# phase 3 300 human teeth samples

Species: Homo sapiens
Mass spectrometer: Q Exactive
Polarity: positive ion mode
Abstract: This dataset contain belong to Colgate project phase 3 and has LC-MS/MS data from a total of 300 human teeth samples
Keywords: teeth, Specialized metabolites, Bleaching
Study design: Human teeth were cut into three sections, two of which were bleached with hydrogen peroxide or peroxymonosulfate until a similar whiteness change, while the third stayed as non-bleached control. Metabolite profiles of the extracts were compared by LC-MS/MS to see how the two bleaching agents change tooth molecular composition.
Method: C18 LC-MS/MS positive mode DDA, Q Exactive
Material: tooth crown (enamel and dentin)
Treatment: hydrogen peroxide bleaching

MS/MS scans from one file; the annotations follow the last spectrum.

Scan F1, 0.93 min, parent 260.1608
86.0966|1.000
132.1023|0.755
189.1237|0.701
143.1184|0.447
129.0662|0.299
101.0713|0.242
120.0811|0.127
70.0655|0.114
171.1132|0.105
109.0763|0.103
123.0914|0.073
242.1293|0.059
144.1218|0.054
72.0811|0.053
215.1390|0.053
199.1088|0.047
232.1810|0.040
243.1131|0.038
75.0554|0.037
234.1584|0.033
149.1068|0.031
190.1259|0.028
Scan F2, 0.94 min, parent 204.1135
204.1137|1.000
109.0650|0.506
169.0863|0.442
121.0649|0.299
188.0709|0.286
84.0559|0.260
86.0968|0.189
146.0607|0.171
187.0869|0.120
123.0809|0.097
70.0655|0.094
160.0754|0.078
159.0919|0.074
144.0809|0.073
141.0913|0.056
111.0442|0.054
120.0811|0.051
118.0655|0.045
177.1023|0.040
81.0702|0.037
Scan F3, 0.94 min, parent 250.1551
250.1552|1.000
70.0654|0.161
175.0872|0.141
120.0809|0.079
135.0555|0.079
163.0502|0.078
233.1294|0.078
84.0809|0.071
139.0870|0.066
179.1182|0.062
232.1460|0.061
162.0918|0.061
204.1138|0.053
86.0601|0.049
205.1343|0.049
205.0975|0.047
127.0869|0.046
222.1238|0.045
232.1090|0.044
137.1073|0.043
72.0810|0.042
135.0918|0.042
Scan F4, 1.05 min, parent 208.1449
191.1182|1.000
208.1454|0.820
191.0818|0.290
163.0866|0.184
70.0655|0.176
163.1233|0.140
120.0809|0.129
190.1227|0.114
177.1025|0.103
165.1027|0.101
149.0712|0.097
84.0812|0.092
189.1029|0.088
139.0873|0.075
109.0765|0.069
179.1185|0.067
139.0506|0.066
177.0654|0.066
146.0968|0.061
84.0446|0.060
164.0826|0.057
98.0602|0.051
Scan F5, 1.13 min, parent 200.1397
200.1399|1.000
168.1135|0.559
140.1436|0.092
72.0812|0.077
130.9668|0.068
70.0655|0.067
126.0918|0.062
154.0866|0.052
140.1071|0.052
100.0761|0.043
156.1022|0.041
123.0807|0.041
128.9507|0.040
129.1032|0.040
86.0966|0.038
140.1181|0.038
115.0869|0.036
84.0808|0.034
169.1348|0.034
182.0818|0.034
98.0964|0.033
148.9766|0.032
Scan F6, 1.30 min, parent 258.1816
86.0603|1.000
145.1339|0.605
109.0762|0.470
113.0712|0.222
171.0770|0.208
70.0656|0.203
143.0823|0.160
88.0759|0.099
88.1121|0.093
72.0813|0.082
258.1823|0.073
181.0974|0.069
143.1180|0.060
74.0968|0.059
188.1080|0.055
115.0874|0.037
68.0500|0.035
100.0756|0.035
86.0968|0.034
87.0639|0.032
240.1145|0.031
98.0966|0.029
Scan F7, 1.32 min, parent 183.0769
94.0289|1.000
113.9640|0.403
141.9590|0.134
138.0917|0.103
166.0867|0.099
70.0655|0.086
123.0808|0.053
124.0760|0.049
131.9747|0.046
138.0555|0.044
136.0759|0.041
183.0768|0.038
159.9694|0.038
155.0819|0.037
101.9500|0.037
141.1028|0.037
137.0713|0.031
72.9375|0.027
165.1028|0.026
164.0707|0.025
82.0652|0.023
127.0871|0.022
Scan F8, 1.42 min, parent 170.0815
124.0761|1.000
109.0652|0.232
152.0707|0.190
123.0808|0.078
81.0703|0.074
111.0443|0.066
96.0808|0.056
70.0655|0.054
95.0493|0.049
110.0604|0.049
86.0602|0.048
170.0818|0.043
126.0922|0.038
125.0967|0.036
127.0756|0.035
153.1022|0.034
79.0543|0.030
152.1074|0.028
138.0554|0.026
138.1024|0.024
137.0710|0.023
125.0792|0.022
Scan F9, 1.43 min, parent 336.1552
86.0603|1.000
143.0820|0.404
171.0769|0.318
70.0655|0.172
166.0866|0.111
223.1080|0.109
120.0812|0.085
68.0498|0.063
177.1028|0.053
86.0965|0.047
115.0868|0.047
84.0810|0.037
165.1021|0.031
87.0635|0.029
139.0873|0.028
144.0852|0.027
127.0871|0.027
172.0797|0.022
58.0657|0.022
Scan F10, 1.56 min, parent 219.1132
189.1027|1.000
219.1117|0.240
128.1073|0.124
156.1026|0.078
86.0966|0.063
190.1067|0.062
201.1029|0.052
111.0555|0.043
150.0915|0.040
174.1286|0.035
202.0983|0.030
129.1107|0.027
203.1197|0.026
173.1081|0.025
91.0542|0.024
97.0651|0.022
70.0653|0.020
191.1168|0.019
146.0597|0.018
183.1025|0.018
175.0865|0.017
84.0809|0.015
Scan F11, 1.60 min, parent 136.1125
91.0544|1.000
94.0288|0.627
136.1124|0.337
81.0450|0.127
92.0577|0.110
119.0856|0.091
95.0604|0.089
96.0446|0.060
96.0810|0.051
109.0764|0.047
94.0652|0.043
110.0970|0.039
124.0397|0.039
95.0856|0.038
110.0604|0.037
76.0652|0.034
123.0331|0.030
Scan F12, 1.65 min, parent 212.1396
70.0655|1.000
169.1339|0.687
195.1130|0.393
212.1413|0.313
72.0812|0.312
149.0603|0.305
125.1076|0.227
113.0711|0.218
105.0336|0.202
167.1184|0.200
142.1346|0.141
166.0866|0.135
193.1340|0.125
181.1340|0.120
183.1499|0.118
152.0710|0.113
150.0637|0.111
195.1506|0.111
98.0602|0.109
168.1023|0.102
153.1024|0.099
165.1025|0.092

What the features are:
F1 (260.1608): C11H22N3O4+; most likely C11H21N3O4 as [M+H]+. No structure assigned. (p = 0.97).
Chance of each structure for C11H21N3O4 [M+H]+: Ala-Gly-Leu, CC(C)CC(NC(=O)CNC(=O)C(C)N)C(=O)O, p=0.45 | Ala-Gly-Ile, CCC(C)C(NC(=O)CNC(=O)C(C)N)C(=O)O, p=0.07 | other, p=0.48
Assigned peaks: 70.0655 C4H8N+ (C7H14N2O4 lost) | 72.0811 C4H10N+ (C7H12N2O4 lost) | 86.0966 C5H12N+ (C6H10N2O4 lost) | 101.0713 C4H9N2O+ (C7H13NO3 lost) | 109.0763 C6H9N2+ (C5H13NO4 lost) | 120.0811 C8H10N+ (C3H12N2O4 lost) | 123.0914 C7H11N2+ (C4H11NO4 lost) | 129.0662 C5H9N2O2+ (C6H13NO2 lost) | 132.1023 C6H14NO2+ (C5H8N2O2 lost) | 143.1184 C7H15N2O+ (C4H7NO3 lost) | 171.1132 C8H15N2O2+ (C3H7NO2 lost) | 189.1237 C8H17N2O3+ (C3H5NO lost) | 199.1088 C9H15N2O3+ (C2H7NO lost) | 215.1390 C10H19N2O3+ (CH3NO lost)
F2 (204.1135): Composition C11H14N3O+; not identified further. Another ion of the same compound would help confirm this.
Assigned peaks: 70.0655 C4H8N+ (C7H6N2O lost) | 81.0702 C6H9+ (C5H5N3O lost) | 84.0559 C3H6N3+ (C8H8O lost) | 109.0650 C7H9O+ (C4H5N3 lost) | 118.0655 C8H8N+ (C3H6N2O lost) | 120.0811 C8H10N+ (C3H4N2O lost) | 121.0649 C8H9O+ (C3H5N3 lost) | 123.0809 C8H11O+ (C3H3N3 lost) | 144.0809 C10H10N+ (CH4N2O lost) | 146.0607 C9H8NO+ (C2H6N2 lost) | 159.0919 C10H11N2+ (CH3NO lost) | 160.0754 C10H10NO+ (CH4N2 lost) | 177.1023 C10H13N2O+ (HCN lost) | 187.0869 C11H11N2O+ (NH3 lost) | 204.1137 precursor
F3 (250.1551): Ion formula probably C13H20N3O2+.
Assigned peaks: 70.0654 C4H8N+ (C9H12N2O2 lost) | 72.0810 C4H10N+ (C9H10N2O2 lost) | 84.0809 C5H10N+ (C8H10N2O2 lost) | 86.0601 C4H8NO+ (C9H12N2O lost) | 120.0809 C8H10N+ (C5H10N2O2 lost) | 127.0869 C6H11N2O+ (C7H9NO lost) | 135.0555 C7H7N2O+ (C6H13NO lost) | 135.0918 C8H11N2+ (C5H9NO2 lost) | 137.1073 C8H13N2+ (C5H7NO2 lost) | 139.0870 C7H11N2O+ (C6H9NO lost) | 162.0918 C10H12NO+ (C3H8N2O lost) | 163.0502 C8H7N2O2+ (C5H13N lost) | 175.0872 C10H11N2O+ (C3H9NO lost) | 179.1182 C10H15N2O+ (C3H5NO lost) | 204.1138 C11H14N3O+ (C2H6O lost) | 205.0975 C11H13N2O2+ (C2H7N lost) | 205.1343 C12H17N2O+ (CH3NO lost) | 222.1238 C11H16N3O2+ (C2H4 lost) | 233.1294 C13H17N2O2+ (NH3 lost) | 250.1552 precursor
F4 (208.1449): Composition C11H18N3O+; not identified further.
Assigned peaks: 70.0655 C4H8N+ (C7H10N2O lost) | 84.0446 C4H6NO+ (C7H12N2 lost) | 84.0812 C5H10N+ (C6H8N2O lost) | 98.0602 C5H8NO+ (C6H10N2 lost) | 109.0765 C6H9N2+ (C5H9NO lost) | 120.0809 C8H10N+ (C3H8N2O lost) | 139.0873 C7H11N2O+ (C4H7N lost) | 146.0968 C10H12N+ (CH6N2O lost) | 149.0712 C8H9N2O+ (C3H9N lost) | 163.0866 C9H11N2O+ (C2H7N lost) | 163.1233 C10H15N2+ (CH3NO lost) | 164.0826 C8H10N3O+ (C3H8 lost) | 165.1027 C9H13N2O+ (C2H5N lost) | 177.1025 C10H13N2O+ (CH5N lost) | 179.1185 C10H15N2O+ (CH3N lost) | 191.1182 C11H15N2O+ (NH3 lost) | 208.1454 precursor
F5 (200.1397): Ion formula probably C9H18N3O2+. Another ion of the same compound would help confirm this.
Assigned peaks: 70.0655 C4H8N+ (C5H10N2O2 lost) | 72.0812 C4H10N+ (C5H8N2O2 lost) | 84.0808 C5H10N+ (C4H8N2O2 lost) | 86.0966 C5H12N+ (C4H6N2O2 lost) | 98.0964 C6H12N+ (C3H6N2O2 lost) | 100.0761 C5H10NO+ (C4H8N2O lost) | 115.0869 C5H11N2O+ (C4H7NO lost) | 123.0807 C8H11O+ (CH7N3O lost) | 126.0918 C7H12NO+ (C2H6N2O lost) | 129.1032 C6H13N2O+ (C3H5NO lost) | 140.1071 C8H14NO+ (CH4N2O lost) | 140.1181 C7H14N3+ (C2H4O2 lost) | 154.0866 C8H12NO2+ (CH6N2 lost) | 156.1022 C8H14NO2+ (CH4N2 lost) | 168.1135 C8H14N3O+ (CH4O lost) | 200.1399 precursor
F6 (258.1816): C12H24N3O3+; most likely C12H23N3O3 as [M+H]+. No structure assigned. (p = 0.91).
Chance of each structure for C12H23N3O3 [M+H]+: CC(C)CCNC(=O)CNC(=O)C1CC(O)CN1 (in silico), p=0.14 | CCC(C)CNC(=O)CNC(=O)C1CC(O)CN1 (in silico), p=0.04 | other, p=0.82
Assigned peaks: 70.0656 C4H8N+ (C8H16N2O3 lost) | 72.0813 C4H10N+ (C8H14N2O3 lost) | 74.0968 C4H12N+ (C8H12N2O3 lost) | 86.0603 C4H8NO+ (C8H16N2O2 lost) | 88.0759 C4H10NO+ (C8H14N2O2 lost) | 88.1121 C5H14N+ (C7H10N2O3 lost) | 109.0762 C6H9N2+ (C6H15NO3 lost) | 113.0712 C5H9N2O+ (C7H15NO2 lost) | 143.0823 C6H11N2O2+ (C6H13NO lost) | 143.1180 C7H15N2O+ (C5H9NO2 lost) | 145.1339 C7H17N2O+ (C5H7NO2 lost) | 171.0770 C7H11N2O3+ (C5H13N lost) | 181.0974 C9H13N2O2+ (C3H11NO lost) | 258.1823 precursor
F7 (183.0769): C8H11N2O3+; most likely C8H10N2O3 as [M+H]+. No structure assigned. Likely class: Carboxylic acids and derivatives. (p = 0.93).
Chance of each structure for C8H10N2O3 [M+H]+: 2-(1H-pyrrole-2-carbonylamino)propanoic acid, CC(NC(=O)c1ccc[nH]1)C(=O)O, p=0.14 | other, p=0.86
Assigned peaks: 70.0655 C4H8N+ (C4H3NO3 lost) | 94.0289 C5H4NO+ (C3H7NO2 lost) | 124.0760 C7H10NO+ (CHNO2 lost) | 138.0555 C7H8NO2+ (CH3NO lost) | 183.0768 precursor
F8 (170.0815): Composition C8H12NO3+; not identified further. (p = 1.00).
Assigned peaks: 70.0655 C4H8N+ (C4H4O3 lost) | 81.0703 C6H9+ (C2H3NO3 lost) | 86.0602 C4H8NO+ (C4H4O2 lost) | 95.0493 C6H7O+ (C2H5NO2 lost) | 96.0808 C6H10N+ (C2H2O3 lost) | 109.0652 C7H9O+ (CH3NO2 lost) | 110.0604 C6H8NO+ (C2H4O2 lost) | 111.0443 C6H7O2+ (C2H5NO lost) | 124.0761 C7H10NO+ (CH2O2 lost) | 152.0707 C8H10NO2+ (H2O lost) | 170.0818 precursor
F9 (336.1552): C16H22N3O5+; most likely C16H21N3O5 as [M+H]+. No structure assigned. Likely class: Carboxylic acids and derivatives.
Chance of each structure for C16H21N3O5 [M+H]+: O=C(CNC(=O)C1CC(O)CN1)NC(Cc1ccccc1)C(=O)O (in silico), p=0.22 | other, p=0.78
Assigned peaks: 68.0498 C4H6N+ | 70.0655 C4H8N+ | 86.0603 C4H8NO+ | 86.0965 C5H12N+ | 115.0868 C5H11N2O+ | 120.0812 C8H10N+ | 143.0820 C6H11N2O2+ (C10H11NO3 lost) | 166.0866 C9H12NO2+ (C7H10N2O3 lost) | 171.0769 C7H11N2O3+ (C9H11NO2 lost) | 177.1028 C10H13N2O+ (C6H9NO4 lost) | 223.1080 C11H15N2O3+ (C5H7NO2 lost)
F10 (219.1132): C12H15N2O2+; most likely C12H14N2O2 as [M+H]+. No structure assigned.
Assigned peaks: 111.0555 C5H7N2O+ (C7H8O lost) | 150.0915 C9H12NO+ (C3H3NO lost) | 189.1027 C11H13N2O+ (CH2O lost) | 201.1029 C12H13N2O+ (H2O lost) | 219.1117 precursor
F11 (136.1125): Composition C9H14N+; not identified further. Likely class: Benzene and substituted derivatives. (p = 1.00).
Assigned peaks: 91.0544 C7H7+ (C2H7N lost) | 94.0652 C6H8N+ (C3H6 lost) | 96.0810 C6H10N+ (C3H4 lost) | 119.0856 C9H11+ (NH3 lost) | 136.1124 precursor
F12 (212.1396): Composition C10H18N3O2+; not identified further. (p = 1.00).
Assigned peaks: 70.0655 C4H8N+ (C6H10N2O2 lost) | 72.0812 C4H10N+ (C6H8N2O2 lost) | 98.0602 C5H8NO+ (C5H10N2O lost) | 105.0336 C7H5O+ (C3H13N3O lost) | 113.0711 C5H9N2O+ (C5H9NO lost) | 125.1076 C7H13N2+ (C3H5NO2 lost) | 142.1346 C7H16N3+ (C3H2O2 lost) | 152.0710 C8H10NO2+ (C2H8N2 lost) | 153.1024 C8H13N2O+ (C2H5NO lost) | 165.1025 C9H13N2O+ (CH5NO lost) | 166.0866 C9H12NO2+ (CH6N2 lost) | 167.1184 C9H15N2O+ (CH3NO lost) | 168.1023 C9H14NO2+ (CH4N2 lost) | 169.1339 C9H17N2O+ (HNCO lost) | 195.1130 C10H15N2O2+ (NH3 lost) | 212.1413 precursor
